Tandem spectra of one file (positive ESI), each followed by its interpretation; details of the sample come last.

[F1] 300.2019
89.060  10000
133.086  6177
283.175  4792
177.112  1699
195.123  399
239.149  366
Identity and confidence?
C12H26O7, seen as [M+NH4]+; assigned to Hexaethylene glycol, OCCOCCOCCOCCOCCOCCO. Class: Organooxygen compounds. Observed at 179 s.
Chance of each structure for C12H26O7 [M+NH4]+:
95% Hexaethylene glycol, OCCOCCOCCOCCOCCOCCO
5% other
Annotated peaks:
89.060: C4H9O2+ (piece *CCOCCO)
133.086: C6H13O3+ (piece *CCOCCOCCO)
283.175: C12H27O7+

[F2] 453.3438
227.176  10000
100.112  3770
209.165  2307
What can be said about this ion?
Composition C24H45N4O4+; not identified further. Observed at 179 s.
Annotated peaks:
100.112: C6H14N+
209.165: C12H21N2O+
227.176: C12H23N2O2+

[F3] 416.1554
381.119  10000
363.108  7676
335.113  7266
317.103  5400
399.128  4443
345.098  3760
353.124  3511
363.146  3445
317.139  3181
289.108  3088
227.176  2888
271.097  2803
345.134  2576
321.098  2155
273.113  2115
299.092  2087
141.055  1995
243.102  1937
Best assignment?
Composition C18H26NO10+; not identified further. Observed at 180 s.
Annotated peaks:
141.055: C7H9O3+
243.102: C15H15O3+
271.097: C16H15O4+
273.113: C16H17O4+
289.108: C16H17O5+
299.092: C17H15O5+
317.103: C17H17O6+
321.098: C16H17O7+
335.113: C17H19O7+
345.098: C18H17O7+
353.124: C17H21O8+
363.108: C18H19O8+
381.119: C18H21O9+
399.128: C18H23O10+

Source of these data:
Source given for the study: environmental samples
Acquired on: Q Exactive
Study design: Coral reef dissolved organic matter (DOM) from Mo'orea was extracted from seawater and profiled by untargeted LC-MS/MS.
Setting: coral reef, Mo'orea
Method: Q Exactive LC-MS/MS, PPL extract
Material: seawater DOM (PPL extract)
Dataset: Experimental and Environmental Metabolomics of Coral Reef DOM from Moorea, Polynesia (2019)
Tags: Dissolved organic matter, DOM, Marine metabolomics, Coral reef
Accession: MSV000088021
